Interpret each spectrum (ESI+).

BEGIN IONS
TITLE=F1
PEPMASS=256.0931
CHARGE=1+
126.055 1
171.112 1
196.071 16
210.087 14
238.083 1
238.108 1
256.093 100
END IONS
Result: Best ion formula, uncertain: C10H14N3O5+. (p = 0.71). Elutes at 50 s.
Assigned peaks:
256.093: C10H14N3O5+ (precursor)
210.087: C9H12N3O3+
196.071: C8H10N3O3+

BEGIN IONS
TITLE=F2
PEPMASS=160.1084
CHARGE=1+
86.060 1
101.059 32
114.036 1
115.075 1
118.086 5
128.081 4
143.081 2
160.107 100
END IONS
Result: C6H14N3O2+; most likely C6H13N3O2 as [M+H]+. No structure assigned. Likely class: Carboxylic acids and derivatives. (p = 0.97). Elutes at 64 s.
Ranked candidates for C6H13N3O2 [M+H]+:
Guanidinobutyric acid methyl ester, COC(=O)CCCNC(=N)N, p=0.37
delta-guanidinovaleric acid, N=C(N)NCCCCC(=O)O, p=0.07
other, p=0.56
Assigned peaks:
160.107: C6H14N3O2+ (precursor)
143.081: C6H11N2O2+
128.081: C5H10N3O+
118.086: C5H12NO2+
101.059: C5H9O2+

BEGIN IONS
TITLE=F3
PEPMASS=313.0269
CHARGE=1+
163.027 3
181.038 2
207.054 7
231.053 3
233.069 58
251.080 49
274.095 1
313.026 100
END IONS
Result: Unassigned. Elutes at 65 s.

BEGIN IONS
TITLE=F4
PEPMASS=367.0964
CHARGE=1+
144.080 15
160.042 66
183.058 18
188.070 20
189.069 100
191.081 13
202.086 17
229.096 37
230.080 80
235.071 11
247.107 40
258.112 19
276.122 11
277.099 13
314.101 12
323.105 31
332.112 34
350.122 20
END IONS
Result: C16H19N2O6S+; most likely C16H18N2O6S as [M+H]+. No structure assigned. (p = 0.94). Elutes at 69 s.
Assigned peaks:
323.105: C15H19N2O4S+
277.099: C14H17N2O2S+
276.122: C15H18NO4+
258.112: C15H16NO3+
247.107: C13H15N2O3+
235.071: C11H11N2O4+
230.080: C13H12NO3+
229.096: C13H13N2O2+
202.086: C12H12NO2+
191.081: C10H11N2O2+
188.070: C11H10NO2+
183.058: C8H11N2OS+
160.042: C6H10NO2S+
144.080: C10H10N+

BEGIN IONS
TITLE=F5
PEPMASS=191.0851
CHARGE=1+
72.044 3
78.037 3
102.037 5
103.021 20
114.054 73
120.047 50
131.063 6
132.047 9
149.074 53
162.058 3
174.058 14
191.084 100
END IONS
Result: C7H15N2O2S+; most likely C7H14N2O2S as [M+H]+. No structure assigned. Likely class: Carboxylic acids and derivatives. (p = 0.90). Elutes at 74 s.
Ranked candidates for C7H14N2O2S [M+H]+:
S-[2-(3-aminopropanoylamino)ethyl] ethanethioate, CC(=O)SCCNC(=O)CCN, p=0.38
CC(=O)NCCC(=O)SCCN (in silico), p=0.04
other, p=0.58
Assigned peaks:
191.084: C7H15N2O2S+ (precursor)
174.058: C7H12NO2S+
149.074: C5H13N2OS+
132.047: C5H10NOS+
131.063: C5H11N2S+
120.047: C4H10NOS+
114.054: C5H8NO2+
103.021: C4H7OS+
102.037: C4H8NS+
78.037: C2H8NS+

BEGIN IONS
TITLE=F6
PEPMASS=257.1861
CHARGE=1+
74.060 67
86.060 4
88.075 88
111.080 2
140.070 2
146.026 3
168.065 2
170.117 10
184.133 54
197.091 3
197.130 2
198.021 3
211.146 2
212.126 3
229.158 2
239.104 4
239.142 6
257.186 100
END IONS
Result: C13H25N2O3+; most likely C13H24N2O3 as [M+H]+. No structure assigned. (p = 0.80). Elutes at 85 s.
Assigned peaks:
257.186: C13H25N2O3+ (precursor)
184.133: C10H18NO2+
170.117: C9H16NO2+
88.075: C4H10NO+
86.060: C4H8NO+
74.060: C3H8NO+

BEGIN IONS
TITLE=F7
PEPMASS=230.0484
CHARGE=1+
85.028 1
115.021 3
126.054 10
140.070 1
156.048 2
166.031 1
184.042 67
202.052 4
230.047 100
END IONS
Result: Composition C9H12NO4S+; not identified further. (p = 0.92). Elutes at 96 s.
Assigned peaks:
230.047: C9H12NO4S+ (precursor)
202.052: C8H12NO3S+
184.042: C8H10NO2S+
126.054: C6H8NO2+
115.021: C5H7OS+

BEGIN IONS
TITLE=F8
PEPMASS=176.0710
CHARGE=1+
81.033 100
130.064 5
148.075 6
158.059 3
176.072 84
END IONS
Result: Composition C10H10NO2+; not identified further. (p = 1.00). Elutes at 110 s.
Assigned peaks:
148.075: C9H10NO+
130.064: C9H8N+
81.033: C5H5O+

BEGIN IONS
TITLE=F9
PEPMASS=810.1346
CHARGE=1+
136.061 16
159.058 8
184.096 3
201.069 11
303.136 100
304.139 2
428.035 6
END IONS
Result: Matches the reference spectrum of Acetyl-CoA. Formula C23H38N7O17P3S, ion [M+H]+, structure C(CN=C(O)CCN=C(O)C(O)C(C)(C)COP(=O)(O)OP(=O)(O)OCC1OC(n2cnc3c(N)ncnc32)C(O)C1OP(=O)(O)O)SC(C)=O. (Lipids and lipid-like molecules > Fatty Acyls). Elutes at 113 s.
Assigned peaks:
159.058: C6H11N2OS+
136.061: C5H6N5+ protonated adenine

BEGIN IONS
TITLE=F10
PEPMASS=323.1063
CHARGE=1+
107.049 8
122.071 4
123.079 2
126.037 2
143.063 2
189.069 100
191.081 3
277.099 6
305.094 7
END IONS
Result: Best ion formula, uncertain: C15H19N2O4S+. (p = 0.66). Elutes at 114 s.
Assigned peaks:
305.094: C15H17N2O3S+
277.099: C14H17N2O2S+
189.069: C7H13N2O2S+
107.049: C7H7O+

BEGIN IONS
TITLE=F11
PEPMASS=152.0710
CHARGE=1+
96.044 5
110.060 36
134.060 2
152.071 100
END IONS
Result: C8H10NO2+; most likely C8H9NO2 as [M+H]+. No structure assigned. (p = 0.94). Elutes at 115 s.
Ranked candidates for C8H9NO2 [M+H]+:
Acetaminophen, CC(=O)Nc1ccc(O)cc1, p=0.48
3-Acetamidophenol, CC(=O)Nc1cccc(O)c1, p=0.12
N-[(E)-2-(furan-3-yl)ethenyl]acetamide, CC(=O)NC=Cc1ccoc1, p=0.05
other, p=0.35
Assigned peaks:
152.071: C8H10NO2+ (precursor)
134.060: C8H8NO+
110.060: C6H8NO+
96.044: C5H6NO+

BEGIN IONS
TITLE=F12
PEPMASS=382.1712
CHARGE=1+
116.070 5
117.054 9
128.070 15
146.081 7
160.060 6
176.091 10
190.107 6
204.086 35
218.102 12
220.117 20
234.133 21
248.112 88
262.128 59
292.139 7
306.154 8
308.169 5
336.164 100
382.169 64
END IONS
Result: Composition C15H28NO10+; not identified further. Likely class: Carboxylic acids and derivatives. (p = 1.00). Elutes at 125 s.
Assigned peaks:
382.169: C15H28NO10+ (precursor)
336.164: C14H26NO8+
308.169: C13H26NO7+
306.154: C13H24NO7+
292.139: C12H22NO7+
262.128: C11H20NO6+
248.112: C10H18NO6+
234.133: C10H20NO5+
220.117: C9H18NO5+
218.102: C9H16NO5+
204.086: C8H14NO5+
190.107: C8H16NO4+
176.091: C7H14NO4+
160.060: C6H10NO4+
146.081: C6H12NO3+
128.070: C6H10NO2+
117.054: C5H9O3+
116.070: C5H10NO2+

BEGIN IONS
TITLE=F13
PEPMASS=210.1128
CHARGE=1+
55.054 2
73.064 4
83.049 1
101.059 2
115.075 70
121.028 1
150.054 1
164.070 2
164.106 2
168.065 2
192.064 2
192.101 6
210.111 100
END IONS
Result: Composition C11H16NO3+; not identified further. (p = 1.00). Elutes at 126 s.
Assigned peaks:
210.111: C11H16NO3+ (precursor)
192.101: C11H14NO2+
115.075: C6H11O2+
73.064: C4H9O+

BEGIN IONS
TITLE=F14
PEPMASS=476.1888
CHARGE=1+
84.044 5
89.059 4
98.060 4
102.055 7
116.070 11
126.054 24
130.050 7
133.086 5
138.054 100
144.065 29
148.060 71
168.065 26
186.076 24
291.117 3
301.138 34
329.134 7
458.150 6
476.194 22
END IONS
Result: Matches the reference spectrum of (anNAM)-Ae. Formula C19H29N3O11, ion [M+H]+, structure CC(=O)NC1C2OCC(O2)C(O)C1OC(C)C(=O)NC(C)C(=O)NC(CCC(=O)O)C(=O)O. Stereochemistry is not determined. Belongs to Organic acids and derivatives > Carboxylic acids and derivatives. Elutes at 136 s.
Assigned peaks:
329.134: C14H21N2O7+ (*C(=O)C(C)NC(=O)C(C)OC1C(O)C2COC(O2)C1NC(C)=O)
301.138: C13H21N2O6+ (*C(C)NC(=O)C(C)OC1C(O)C2COC(O2)C1NC(C)=O)
186.076: C8H12NO4+ (*C1C(O)C2COC(O2)C1NC(C)=O)
168.065: C8H10NO3+
148.060: C5H10NO4+ (*NC(CCC(=O)O)C(=O)O)
144.065: C6H10NO3+
138.054: C7H8NO2+
130.050: C5H8NO3+
126.054: C6H8NO2+
116.070: C5H10NO2+
102.055: C4H8NO2+
98.060: C5H8NO+

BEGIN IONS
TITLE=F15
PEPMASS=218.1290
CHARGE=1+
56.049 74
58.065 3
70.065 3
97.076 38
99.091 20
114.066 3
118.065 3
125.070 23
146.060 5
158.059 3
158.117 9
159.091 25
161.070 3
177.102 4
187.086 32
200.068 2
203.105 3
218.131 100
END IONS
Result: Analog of Isopyrin (Cc1c(NC(C)C)c(=O)n(-c2ccccc2)n1C); mass difference -28.0313, -C2H4. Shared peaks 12, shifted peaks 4. So [M+H]+ of C12H15N3O. Treat the relationship as a lead only. Elutes at 137 s.
Assigned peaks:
187.086: C11H11N2O+
177.102: C10H13N2O+
161.070: C9H9N2O+
159.091: C10H11N2+
146.060: C9H8NO+
125.070: C6H9N2O+
118.065: C8H8N+
99.091: C5H11N2+
97.076: C5H9N2+
70.065: C4H8N+
58.065: C3H8N+
56.049: C3H6N+

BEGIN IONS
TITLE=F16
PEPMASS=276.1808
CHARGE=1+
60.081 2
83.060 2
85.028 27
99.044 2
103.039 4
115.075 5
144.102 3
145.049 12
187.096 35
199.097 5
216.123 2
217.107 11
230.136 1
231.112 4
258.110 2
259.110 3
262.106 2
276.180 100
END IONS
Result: [M+H]+ of CAR 6:0;O, C13H25NO5 (rule-based lipid annotation). Elutes at 138 s.
Assigned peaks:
276.180: C13H26NO5+ (precursor)
216.123: C10H18NO4+
199.097: C10H15O4+
187.096: C9H15O4+
145.049: C6H9O4+
144.102: C7H14NO2+
115.075: C6H11O2+
103.039: C4H7O3+
99.044: C5H7O2+
85.028: C4H5O2+
60.081: C3H10N+

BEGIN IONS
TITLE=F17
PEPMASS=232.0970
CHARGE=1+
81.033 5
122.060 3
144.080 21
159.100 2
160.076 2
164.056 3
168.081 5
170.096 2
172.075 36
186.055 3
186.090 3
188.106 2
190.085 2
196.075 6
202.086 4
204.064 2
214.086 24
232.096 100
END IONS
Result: C13H14NO3+; most likely C13H13NO3 as [M+H]+. No structure assigned. (p = 0.71). Elutes at 150 s.
Ranked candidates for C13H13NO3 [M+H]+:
2-(1,3,4,9-tetrahydropyrano[3,4-b]indol-1-yl)acetic acid, O=C(O)CC1OCCc2c1[nH]c1ccccc21, p=0.41
1,3,4,9-tetrahydropyrano[3,4-b]indol-1-yl acetate, CC(=O)OC1OCCc2c1[nH]c1ccccc21, p=0.12
5-(1H-indol-3-yl)-2-oxopentanoic acid, O=C(O)C(=O)CCCc1c[nH]c2ccccc12, p=0.04
other, p=0.43
Assigned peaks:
232.096: C13H14NO3+ (precursor)
214.086: C13H12NO2+
204.064: C11H10NO3+
202.086: C12H12NO2+
196.075: C13H10NO+
190.085: C11H12NO2+
188.106: C12H14NO+
186.090: C12H12NO+
186.055: C11H8NO2+
172.075: C11H10NO+
170.096: C12H12N+
168.081: C12H10N+
160.076: C10H10NO+
144.080: C10H10N+
122.060: C7H8NO+
81.033: C5H5O+

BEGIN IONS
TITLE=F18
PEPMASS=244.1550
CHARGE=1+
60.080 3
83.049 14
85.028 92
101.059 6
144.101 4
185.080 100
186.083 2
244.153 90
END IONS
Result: C12H22NO4, seen as [M]+: CAR 5:1. Double-bond position and branching are not determined. Belongs to acylcarnitine. Elutes at 159 s.
Assigned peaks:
244.153: C12H22NO4+ (precursor)
185.080: C9H13O4+
144.101: C7H14NO2+
101.059: C5H9O2+
85.028: C4H5O2+
83.049: C5H7O+
60.080: C3H10N+

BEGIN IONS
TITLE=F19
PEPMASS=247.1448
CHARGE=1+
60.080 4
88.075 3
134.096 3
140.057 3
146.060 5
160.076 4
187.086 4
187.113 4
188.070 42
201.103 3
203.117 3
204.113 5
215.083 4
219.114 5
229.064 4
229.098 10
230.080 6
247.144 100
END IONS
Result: Composition C14H19N2O2+; not identified further. (p = 0.99). Elutes at 160 s.
Assigned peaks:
247.144: C14H19N2O2+ (precursor)
204.113: C13H16O2+•
203.117: C12H15N2O+
188.070: C11H10NO2+
187.086: C11H11N2O+
160.076: C10H10NO+
146.060: C9H8NO+
134.096: C9H12N+
88.075: C4H10NO+
60.080: C3H10N+

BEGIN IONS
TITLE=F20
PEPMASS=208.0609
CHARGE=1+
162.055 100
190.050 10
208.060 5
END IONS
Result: C10H10NO4+; most likely C10H9NO4 as [M+H]+. No structure assigned. (p = 0.97). Elutes at 164 s.
Ranked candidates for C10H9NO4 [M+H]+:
2-(6-hydroxy-2-oxo-1,3-dihydroindol-3-yl)acetic acid, O=C(O)CC1C(=O)Nc2cc(O)ccc21, p=0.10
2-(5-hydroxy-2-oxo-1,3-dihydroindol-3-yl)acetic acid, O=C(O)CC1C(=O)Nc2ccc(O)cc21 (in silico), p=0.04
other, p=0.86
Assigned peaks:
208.060: C10H10NO4+ (precursor)
190.050: C10H8NO3+
162.055: C9H8NO2+

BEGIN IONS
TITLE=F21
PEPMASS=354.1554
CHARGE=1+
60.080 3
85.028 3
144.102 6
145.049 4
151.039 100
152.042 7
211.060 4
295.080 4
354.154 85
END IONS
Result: Composition C17H24NO7+; not identified further. (p = 0.98). Elutes at 168 s.
Assigned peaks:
354.154: C17H24NO7+ (precursor)
151.039: C8H7O3+
145.049: C6H9O4+
144.102: C7H14NO2+

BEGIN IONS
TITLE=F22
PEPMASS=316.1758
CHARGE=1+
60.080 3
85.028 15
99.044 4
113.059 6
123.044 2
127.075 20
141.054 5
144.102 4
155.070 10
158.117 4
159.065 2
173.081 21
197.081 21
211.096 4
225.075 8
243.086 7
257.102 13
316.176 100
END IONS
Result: CAR 8:2;O2, C15H25NO6, [M+H]+; acylcarnitine by its class-specific fragments. Elutes at 174 s.
Assigned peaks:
316.176: C15H26NO6+ (precursor)
257.102: C12H17O6+
243.086: C11H15O6+
211.096: C11H15O4+
197.081: C10H13O4+
173.081: C8H13O4+
159.065: C7H11O4+
158.117: C8H16NO2+
155.070: C8H11O3+
144.102: C7H14NO2+
141.054: C7H9O3+
127.075: C7H11O2+
123.044: C7H7O2+
113.059: C6H9O2+
99.044: C5H7O2+
85.028: C4H5O2+
60.080: C3H10N+

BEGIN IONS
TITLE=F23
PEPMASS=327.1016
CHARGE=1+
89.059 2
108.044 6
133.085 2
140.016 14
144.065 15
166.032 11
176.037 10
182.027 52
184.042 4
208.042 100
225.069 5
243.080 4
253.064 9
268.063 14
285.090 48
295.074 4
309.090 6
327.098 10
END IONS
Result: C14H19N2O5S+; most likely C14H18N2O5S as [M+H]+. No structure assigned. Likely class: Carboxylic acids and derivatives. (p = 0.98). Elutes at 200 s.
Ranked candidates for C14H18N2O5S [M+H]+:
COC(=O)C(CSc1cc(NC(C)=O)ccc1O)NC(C)=O (in silico), p=0.22
other, p=0.78
Assigned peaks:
327.098: C14H19N2O5S+ (precursor)
309.090: C14H17N2O4S+
285.090: C12H17N2O4S+
268.063: C12H14NO4S+
253.064: C11H13N2O3S+
225.069: C10H13N2O2S+
208.042: C10H10NO2S+
182.027: C8H8NO2S+
176.037: C6H10NO3S+
166.032: C8H8NOS+
144.065: C6H10NO3+
140.016: C6H6NOS+
108.044: C6H6NO+

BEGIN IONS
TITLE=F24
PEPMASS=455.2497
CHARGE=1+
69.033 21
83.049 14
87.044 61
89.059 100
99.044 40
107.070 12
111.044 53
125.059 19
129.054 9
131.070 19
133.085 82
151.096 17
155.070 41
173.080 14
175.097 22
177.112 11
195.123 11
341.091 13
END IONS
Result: Composition C20H39O11+; not identified further. (p = 0.94). Elutes at 204 s.
Assigned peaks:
195.123: C8H19O5+
177.112: C8H17O4+
175.097: C8H15O4+
173.080: C8H13O4+
155.070: C8H11O3+
151.096: C6H15O4+
133.085: C6H13O3+
131.070: C6H11O3+
129.054: C6H9O3+
125.059: C7H9O2+
111.044: C6H7O2+
107.070: C4H11O3+
99.044: C5H7O2+
89.059: C4H9O2+
87.044: C4H7O2+
83.049: C5H7O+
69.033: C4H5O+

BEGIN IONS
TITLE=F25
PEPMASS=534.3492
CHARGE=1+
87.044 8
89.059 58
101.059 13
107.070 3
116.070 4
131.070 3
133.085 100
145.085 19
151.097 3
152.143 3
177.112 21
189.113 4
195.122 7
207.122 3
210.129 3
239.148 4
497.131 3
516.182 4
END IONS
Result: C23H52NO12+; most likely C23H48O12 as [M+NH4]+. No structure assigned. (p = 0.94). Elutes at 205 s.
Ranked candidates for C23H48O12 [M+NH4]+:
COCCOCCOCCOCCOCCOCCOCCOCCOCCOCCOCCO, p=0.17
CC(O)COCCOCCOCCOCCOCCOCCOCCOCCOCCOCCO, p=0.08
other, p=0.75
Assigned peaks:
195.122: C8H19O5+
177.112: C8H17O4+
145.085: C7H13O3+
133.085: C6H13O3+
101.059: C5H9O2+
89.059: C4H9O2+
87.044: C4H7O2+

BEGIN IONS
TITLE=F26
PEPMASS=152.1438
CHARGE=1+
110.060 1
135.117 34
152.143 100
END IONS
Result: Composition C10H18N+; not identified further. (p = 1.00). Elutes at 210 s.
Assigned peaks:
152.143: C10H18N+ (precursor)
135.117: C10H15+

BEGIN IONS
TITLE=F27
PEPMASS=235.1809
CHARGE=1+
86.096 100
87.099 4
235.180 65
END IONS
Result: C14H23N2O+; most likely C14H22N2O as [M+H]+. No structure assigned. (p = 0.98). Elutes at 214 s.
Assigned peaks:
235.180: C14H23N2O+ (precursor)
86.096: C5H12N+

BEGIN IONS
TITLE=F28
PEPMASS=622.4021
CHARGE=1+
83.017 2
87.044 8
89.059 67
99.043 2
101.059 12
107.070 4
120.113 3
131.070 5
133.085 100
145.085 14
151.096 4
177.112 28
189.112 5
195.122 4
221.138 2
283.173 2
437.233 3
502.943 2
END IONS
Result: C27H60NO14+; most likely C27H56O14 as [M+NH4]+. No structure assigned. Likely class: Organooxygen compounds. (p = 0.86). Elutes at 226 s.
Ranked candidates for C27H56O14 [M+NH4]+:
COCCOCCOCCOCCOCCOCCOCCOCCOCCOCCOCCOCCOCCO, p=0.24
OCCOCCOCCOCCOCCOCCOCCCOCCOCCOCCOCCOCCOCCO (in silico), p=0.04
CC(COCCOCCOCCOCCOCCOCCO)OCCOCCOCCOCCOCCOCCO (in silico), p=0.03
CC(O)COCCOCCOCCOCCOCCOCCOCCOCCOCCOCCOCCOCCO (in silico), p=0.03
other, p=0.66
Assigned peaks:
189.112: C9H17O4+
177.112: C8H17O4+
145.085: C7H13O3+
133.085: C6H13O3+
131.070: C6H11O3+
101.059: C5H9O2+
89.059: C4H9O2+
87.044: C4H7O2+

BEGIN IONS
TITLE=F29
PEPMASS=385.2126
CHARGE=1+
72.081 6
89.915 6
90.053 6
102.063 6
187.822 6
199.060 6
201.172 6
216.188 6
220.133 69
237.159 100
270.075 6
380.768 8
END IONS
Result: Composition C22H29N2O4+; not identified further. (p = 1.00). Elutes at 300 s.
Assigned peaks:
270.075: C15H12NO4+
237.159: C13H21N2O2+
220.133: C13H18NO2+
72.081: C4H10N+

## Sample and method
Source given for the study: environmental samples
Instrument: LTQ Orbitrap Elite
Method: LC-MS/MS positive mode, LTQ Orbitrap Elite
Latitude and longitude as deposited: 32.55 N, 117.08 W
Site: Tijuana River
Setting: river water (Tijuana River)
Extract: PPL solid-phase extraction
Material: seawater or river water
Project: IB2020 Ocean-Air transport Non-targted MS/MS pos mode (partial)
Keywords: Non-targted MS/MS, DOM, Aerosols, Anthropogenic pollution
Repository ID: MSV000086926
